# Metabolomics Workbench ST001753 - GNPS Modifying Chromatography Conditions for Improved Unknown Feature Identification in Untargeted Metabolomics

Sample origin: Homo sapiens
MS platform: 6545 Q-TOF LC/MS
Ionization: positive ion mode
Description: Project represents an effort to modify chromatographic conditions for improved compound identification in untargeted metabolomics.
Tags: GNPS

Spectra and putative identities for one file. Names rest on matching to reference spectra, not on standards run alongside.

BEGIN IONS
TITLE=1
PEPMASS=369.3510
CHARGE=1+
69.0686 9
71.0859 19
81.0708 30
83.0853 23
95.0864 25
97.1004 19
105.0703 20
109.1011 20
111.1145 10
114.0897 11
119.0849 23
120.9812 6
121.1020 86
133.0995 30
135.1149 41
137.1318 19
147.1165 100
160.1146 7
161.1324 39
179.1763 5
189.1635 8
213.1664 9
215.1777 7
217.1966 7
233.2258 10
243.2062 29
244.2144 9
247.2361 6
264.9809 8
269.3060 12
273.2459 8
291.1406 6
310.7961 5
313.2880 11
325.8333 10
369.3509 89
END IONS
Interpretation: Composition C27H45+; not identified further.
Peak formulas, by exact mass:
369.3509 precursor
313.2880 C23H37+ loss of C4H8
233.2258 C17H29+
215.1777 C16H23+
189.1635 C14H21+
161.1324 C12H17+
147.1165 C11H15+
137.1318 C10H17+
119.0849 C9H11+
109.1011 C8H13+
105.0703 C8H9+
97.1004 C7H13+
83.0853 C6H11+
71.0859 C5H11+
Possible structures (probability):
5-beta-cholestan-3-beta,6-beta-diol, CC(C)CCCC(C)C1CCC2C3CC(O)C4CC(O)CCC4(C)C3CCC12C as [M+H-2H2O]+ (0.05)
Cholesterol, CC(C)CCCC(C)C1CCC2C3CC=C4CC(O)CCC4(C)C3CCC12C as [M+H-H2O]+ (0.05)
CC(C)CCCC(C)C1CCC2C3CC(O)C4=CCCCC4(C)C3CCC12C as [M+H-H2O]+ (0.05)
CC(C)CCCC(C)C1CCC2C3C=CC45CC4CCC5(C)C3CCC12C as [M+H]+ (0.04)
CC(C)CCCC(C)C1CCC2C3C(O)CC4=CCCCC4(C)C3CCC12C as [M+H-H2O]+ (0.04)
other (0.77)

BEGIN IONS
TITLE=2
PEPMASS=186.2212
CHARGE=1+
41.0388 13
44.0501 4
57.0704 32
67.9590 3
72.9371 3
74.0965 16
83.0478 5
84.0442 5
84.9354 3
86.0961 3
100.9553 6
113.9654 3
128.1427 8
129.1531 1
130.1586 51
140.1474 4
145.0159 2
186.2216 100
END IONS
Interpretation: Composition C12H28N+; not identified further.
Peak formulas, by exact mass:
186.2216 precursor
130.1586 C8H20N+ loss of C4H8
128.1427 C8H18N+ loss of C4H10
86.0961 C5H12N+
74.0965 C4H12N+
57.0704 C4H9+
44.0501 C2H6N+
41.0388 C3H5+

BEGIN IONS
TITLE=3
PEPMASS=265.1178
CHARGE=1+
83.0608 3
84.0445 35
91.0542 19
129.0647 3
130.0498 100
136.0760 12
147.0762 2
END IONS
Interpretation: Putatively Phenylacetylglutamine (C13H16N2O4, [M+H]+): NC(=O)CCC(NC(=O)Cc1ccccc1)C(=O)O.
Peak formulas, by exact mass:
147.0762 C5H11N2O3+
136.0760 C8H10NO+
130.0498 C5H8NO3+
129.0647 C5H9N2O2+
91.0542 C7H7+ benzyl/tropylium
84.0445 C4H6NO+
83.0608 C4H7N2+

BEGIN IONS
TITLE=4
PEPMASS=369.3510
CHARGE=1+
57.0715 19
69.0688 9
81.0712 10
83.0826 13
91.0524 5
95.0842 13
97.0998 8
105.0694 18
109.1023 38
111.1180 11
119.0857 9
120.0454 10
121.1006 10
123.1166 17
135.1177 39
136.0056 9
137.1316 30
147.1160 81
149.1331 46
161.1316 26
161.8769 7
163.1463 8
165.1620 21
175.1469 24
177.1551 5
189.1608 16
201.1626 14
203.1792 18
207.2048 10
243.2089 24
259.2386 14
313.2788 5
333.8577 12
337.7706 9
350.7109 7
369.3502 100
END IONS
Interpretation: Composition C27H45+; not identified further.
Peak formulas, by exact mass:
369.3502 precursor
243.2089 C18H27+
203.1792 C15H23+
201.1626 C15H21+
175.1469 C13H19+
161.1316 C12H17+
149.1331 C11H17+
147.1160 C11H15+
137.1316 C10H17+
123.1166 C9H15+
121.1006 C9H13+
119.0857 C9H11+
105.0694 C8H9+
69.0688 C5H9+
Possible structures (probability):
Cholesterol, CC(C)CCCC(C)C1CCC2C3CC=C4CC(O)CCC4(C)C3CCC12C as [M+H-H2O]+ (0.31)
CC(C)CCCC(C)C1CCC2C3CC(O)C45CC4CCC5(C)C3CCC12C as [M+H-H2O]+ (0.04)
CC(C)C(C)CCCC1CCC2C3CC=C4CC(O)CCC4(C)C3CCC12C as [M+H-H2O]+ (0.03)
5beta-cholestane-3alpha,7alpha-diol, CC(C)CCCC(C)C1CCC2C3C(O)CC4CC(O)CCC4(C)C3CCC12C as [M+H-2H2O]+ (0.03)
other (0.59)

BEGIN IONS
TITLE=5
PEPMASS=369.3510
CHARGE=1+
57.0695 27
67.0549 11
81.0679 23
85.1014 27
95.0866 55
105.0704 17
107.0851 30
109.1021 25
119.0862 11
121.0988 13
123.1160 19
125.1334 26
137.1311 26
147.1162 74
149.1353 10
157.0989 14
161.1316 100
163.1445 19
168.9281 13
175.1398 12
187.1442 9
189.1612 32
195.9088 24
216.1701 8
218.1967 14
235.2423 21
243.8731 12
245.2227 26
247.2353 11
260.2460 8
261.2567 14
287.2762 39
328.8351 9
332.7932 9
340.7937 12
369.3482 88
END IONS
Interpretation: Composition C27H45+; not identified further.
Peak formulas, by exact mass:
369.3482 precursor
261.2567 C19H33+
235.2423 C17H31+
161.1316 C12H17+
147.1162 C11H15+
137.1311 C10H17+
123.1160 C9H15+
119.0862 C9H11+
107.0851 C8H11+
105.0704 C8H9+
85.1014 C6H13+
67.0549 C5H7+
57.0695 C4H9+

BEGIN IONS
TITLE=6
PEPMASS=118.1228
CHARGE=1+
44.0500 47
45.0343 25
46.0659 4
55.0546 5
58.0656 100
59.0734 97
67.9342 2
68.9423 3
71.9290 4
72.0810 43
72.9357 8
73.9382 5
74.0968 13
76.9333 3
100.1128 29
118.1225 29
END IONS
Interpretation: Level 3: C6H15NO | [M+H]+ | N,N-Diethylethanolamine or isomer | CCN(CC)CCO.
Peak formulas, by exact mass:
118.1225 precursor
100.1128 C6H14N+ loss of H2O
74.0968 C4H12N+ loss of C2H4O
72.0810 C4H10N+ loss of C2H6O
58.0656 C3H8N+ loss of C3H8O
46.0659 C2H8N+ loss of C4H8O
45.0343 C2H5O+ loss of C4H11N
44.0500 C2H6N+ loss of C4H10O

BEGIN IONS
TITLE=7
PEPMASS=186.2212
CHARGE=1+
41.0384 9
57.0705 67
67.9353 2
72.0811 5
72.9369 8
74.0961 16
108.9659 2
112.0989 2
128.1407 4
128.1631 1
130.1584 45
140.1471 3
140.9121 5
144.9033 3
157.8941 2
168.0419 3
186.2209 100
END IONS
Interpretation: Composition C12H28N+; not identified further.
Peak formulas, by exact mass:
186.2209 precursor
130.1584 C8H20N+ loss of C4H8
74.0961 C4H12N+
72.0811 C4H10N+
57.0705 C4H9+
41.0384 C3H5+

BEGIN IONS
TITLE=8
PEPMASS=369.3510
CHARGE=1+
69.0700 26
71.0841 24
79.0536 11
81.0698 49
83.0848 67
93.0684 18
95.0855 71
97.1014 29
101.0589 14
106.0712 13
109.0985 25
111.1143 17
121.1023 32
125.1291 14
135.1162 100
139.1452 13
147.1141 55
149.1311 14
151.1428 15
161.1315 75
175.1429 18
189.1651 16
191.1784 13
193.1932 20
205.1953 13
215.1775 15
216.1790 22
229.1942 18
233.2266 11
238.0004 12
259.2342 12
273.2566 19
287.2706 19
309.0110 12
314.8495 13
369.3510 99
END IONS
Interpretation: Composition C27H45+; not identified further.
Peak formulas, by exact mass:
369.3510 precursor
273.2566 C20H33+ loss of C7H12
233.2266 C17H29+
229.1942 C17H25+
205.1953 C15H25+
191.1784 C14H23+
161.1315 C12H17+
149.1311 C11H17+
135.1162 C10H15+
97.1014 C7H13+
95.0855 C7H11+
83.0848 C6H11+
81.0698 C6H9+
79.0536 C6H7+
69.0700 C5H9+
Possible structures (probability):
5-beta-cholestan-3-beta,6-beta-diol, CC(C)CCCC(C)C1CCC2C3CC(O)C4CC(O)CCC4(C)C3CCC12C as [M+H-2H2O]+ (0.07)
Cholesta-3,5-diene, CC(C)CCCC(C)C1CCC2C3CC=C4C=CCCC4(C)C3CCC12C as [M+H]+ (0.04)
CC(CCC(C)(C)C)C1CCC2C3CC=C4CC(O)CCC4(C)C3CCC12C as [M+H-H2O]+ (0.03)
other (0.86)

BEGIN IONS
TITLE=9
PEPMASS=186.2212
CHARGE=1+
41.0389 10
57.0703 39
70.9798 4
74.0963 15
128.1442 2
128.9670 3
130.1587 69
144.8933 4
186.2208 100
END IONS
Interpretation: Composition C12H28N+; not identified further.
Peak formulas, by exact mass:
186.2208 precursor
130.1587 C8H20N+ loss of C4H8
74.0963 C4H12N+
57.0703 C4H9+
41.0389 C3H5+

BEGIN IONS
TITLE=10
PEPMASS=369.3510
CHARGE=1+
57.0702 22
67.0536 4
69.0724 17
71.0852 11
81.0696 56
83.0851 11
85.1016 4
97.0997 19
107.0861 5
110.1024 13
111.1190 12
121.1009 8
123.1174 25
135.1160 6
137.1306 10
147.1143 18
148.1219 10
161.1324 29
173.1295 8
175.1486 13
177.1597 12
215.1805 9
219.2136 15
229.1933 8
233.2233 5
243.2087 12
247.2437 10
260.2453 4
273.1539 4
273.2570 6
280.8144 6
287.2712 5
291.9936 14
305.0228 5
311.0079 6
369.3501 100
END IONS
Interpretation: Composition C27H45+; not identified further.
Peak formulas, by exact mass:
369.3501 precursor
287.2712 C21H35+ loss of C6H10
273.2570 C20H33+ loss of C7H12
243.2087 C18H27+
229.1933 C17H25+
175.1486 C13H19+
161.1324 C12H17+
135.1160 C10H15+
123.1174 C9H15+
121.1009 C9H13+
107.0861 C8H11+
85.1016 C6H13+
83.0851 C6H11+
81.0696 C6H9+
71.0852 C5H11+
67.0536 C5H7+
57.0702 C4H9+
Possible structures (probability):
Cholesterol, CC(C)CCCC(C)C1CCC2C3CC=C4CC(O)CCC4(C)C3CCC12C as [M+H-H2O]+ (0.15)
CC(C)CCCC(C)C1CCC2C3C=CC45CC4CCC5(C)C3CCC12C as [M+H]+ (0.13)
CC(C)CCCC(C)C1CCC2C3=CC=C4CCCCC4(C)C3CCC21C as [M+H]+ (0.08)
other (0.64)

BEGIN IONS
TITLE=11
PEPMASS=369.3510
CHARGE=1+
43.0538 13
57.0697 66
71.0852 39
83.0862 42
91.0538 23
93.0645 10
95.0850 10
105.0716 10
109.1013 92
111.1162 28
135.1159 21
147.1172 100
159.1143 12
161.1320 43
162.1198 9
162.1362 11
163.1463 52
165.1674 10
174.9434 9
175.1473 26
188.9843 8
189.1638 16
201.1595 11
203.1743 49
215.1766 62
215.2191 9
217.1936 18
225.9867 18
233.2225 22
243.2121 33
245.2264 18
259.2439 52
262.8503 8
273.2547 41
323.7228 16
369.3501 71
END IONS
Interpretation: Composition C27H45+; not identified further.
Peak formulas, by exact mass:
369.3501 precursor
245.2264 C18H29+
217.1936 C16H25+
189.1638 C14H21+
175.1473 C13H19+
161.1320 C12H17+
147.1172 C11H15+
135.1159 C10H15+
111.1162 C8H15+
109.1013 C8H13+
95.0850 C7H11+
91.0538 C7H7+
83.0862 C6H11+
71.0852 C5H11+
57.0697 C4H9+
43.0538 C3H7+

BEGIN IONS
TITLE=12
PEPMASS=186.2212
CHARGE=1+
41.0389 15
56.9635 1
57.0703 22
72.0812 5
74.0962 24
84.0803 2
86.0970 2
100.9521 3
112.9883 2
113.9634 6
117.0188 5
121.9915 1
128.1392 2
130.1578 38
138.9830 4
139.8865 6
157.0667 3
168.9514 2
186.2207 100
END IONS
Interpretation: Composition C12H28N+; not identified further. Class: Organonitrogen compounds.
Peak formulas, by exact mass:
186.2207 precursor
130.1578 C8H20N+ loss of C4H8
86.0970 C5H12N+
74.0962 C4H12N+
72.0812 C4H10N+
57.0703 C4H9+
41.0389 C3H5+

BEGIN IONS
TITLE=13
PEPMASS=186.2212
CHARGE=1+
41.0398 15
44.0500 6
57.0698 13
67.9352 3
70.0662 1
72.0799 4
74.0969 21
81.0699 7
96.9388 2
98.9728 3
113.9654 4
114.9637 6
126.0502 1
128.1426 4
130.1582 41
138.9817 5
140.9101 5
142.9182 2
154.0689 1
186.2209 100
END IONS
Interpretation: Composition C12H28N+; not identified further.
Peak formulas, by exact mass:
186.2209 precursor
130.1582 C8H20N+ loss of C4H8
128.1426 C8H18N+ loss of C4H10
74.0969 C4H12N+
72.0799 C4H10N+
57.0698 C4H9+
44.0500 C2H6N+

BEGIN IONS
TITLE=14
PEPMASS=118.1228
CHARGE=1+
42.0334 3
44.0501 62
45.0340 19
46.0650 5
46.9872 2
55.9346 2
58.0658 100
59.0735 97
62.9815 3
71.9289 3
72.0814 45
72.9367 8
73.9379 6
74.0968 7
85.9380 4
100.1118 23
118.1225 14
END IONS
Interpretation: Formula C6H15NO, ion [M+H]+. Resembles N,N-Diethylethanolamine (CCN(CC)CCO) but not peak for peak; possibly an isomer.
Peak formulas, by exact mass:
118.1225 precursor
100.1118 C6H14N+ loss of H2O
74.0968 C4H12N+ loss of C2H4O
72.0814 C4H10N+ loss of C2H6O
58.0658 C3H8N+ loss of C3H8O
46.0650 C2H8N+ loss of C4H8O
45.0340 C2H5O+ loss of C4H11N
44.0501 C2H6N+ loss of C4H10O

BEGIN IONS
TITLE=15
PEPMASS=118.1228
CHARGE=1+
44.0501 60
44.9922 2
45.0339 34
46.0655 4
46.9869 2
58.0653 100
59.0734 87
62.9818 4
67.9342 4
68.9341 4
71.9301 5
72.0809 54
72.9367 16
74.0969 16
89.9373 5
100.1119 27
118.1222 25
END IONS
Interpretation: Level 3: C6H15NO | [M+H]+ | N,N-Diethylethanolamine or isomer | CCN(CC)CCO.
Peak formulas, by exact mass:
118.1222 precursor
100.1119 C6H14N+ loss of H2O
74.0969 C4H12N+ loss of C2H4O
72.0809 C4H10N+ loss of C2H6O
58.0653 C3H8N+ loss of C3H8O
46.0655 C2H8N+ loss of C4H8O
45.0339 C2H5O+ loss of C4H11N
44.0501 C2H6N+ loss of C4H10O

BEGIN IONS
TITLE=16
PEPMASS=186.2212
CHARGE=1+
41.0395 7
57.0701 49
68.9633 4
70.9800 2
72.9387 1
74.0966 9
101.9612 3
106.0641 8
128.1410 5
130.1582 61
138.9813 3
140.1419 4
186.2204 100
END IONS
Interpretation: Composition C12H28N+; not identified further.
Peak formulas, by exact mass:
186.2204 precursor
130.1582 C8H20N+ loss of C4H8
74.0966 C4H12N+
57.0701 C4H9+
41.0395 C3H5+

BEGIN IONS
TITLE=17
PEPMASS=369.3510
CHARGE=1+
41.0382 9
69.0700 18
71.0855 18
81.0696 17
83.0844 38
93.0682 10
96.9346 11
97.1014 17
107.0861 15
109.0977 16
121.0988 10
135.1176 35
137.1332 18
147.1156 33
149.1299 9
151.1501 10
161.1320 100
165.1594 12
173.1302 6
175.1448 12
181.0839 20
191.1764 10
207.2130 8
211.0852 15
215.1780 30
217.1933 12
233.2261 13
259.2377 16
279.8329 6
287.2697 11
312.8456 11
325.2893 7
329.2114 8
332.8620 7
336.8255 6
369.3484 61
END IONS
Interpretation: Composition C27H45+; not identified further.
Peak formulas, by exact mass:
369.3484 precursor
325.2893 C24H37+ loss of C3H8
233.2261 C17H29+
217.1933 C16H25+
215.1780 C16H23+
161.1320 C12H17+
147.1156 C11H15+
137.1332 C10H17+
107.0861 C8H11+
97.1014 C7H13+
83.0844 C6H11+
81.0696 C6H9+
71.0855 C5H11+
69.0700 C5H9+
41.0382 C3H5+
Possible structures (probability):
CC(C)CCCC(C)C1CCC2C3=C(CCC21C)C1(C)CCCCC1=CC3 as [M+H]+ (0.12)
Cholesterol, CC(C)CCCC(C)C1CCC2C3CC=C4CC(O)CCC4(C)C3CCC12C as [M+H-H2O]+ (0.07)
other (0.81)

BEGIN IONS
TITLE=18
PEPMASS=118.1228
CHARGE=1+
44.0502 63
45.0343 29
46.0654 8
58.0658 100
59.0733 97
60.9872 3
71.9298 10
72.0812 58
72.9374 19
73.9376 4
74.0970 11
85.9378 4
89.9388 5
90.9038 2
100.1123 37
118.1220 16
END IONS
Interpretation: Formula C6H15NO, ion [M+H]+. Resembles N,N-Diethylethanolamine (CCN(CC)CCO) but not peak for peak; possibly an isomer.
Peak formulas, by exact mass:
118.1220 precursor
100.1123 C6H14N+ loss of H2O
74.0970 C4H12N+ loss of C2H4O
72.0812 C4H10N+ loss of C2H6O
58.0658 C3H8N+ loss of C3H8O
46.0654 C2H8N+ loss of C4H8O
45.0343 C2H5O+ loss of C4H11N
44.0502 C2H6N+ loss of C4H10O
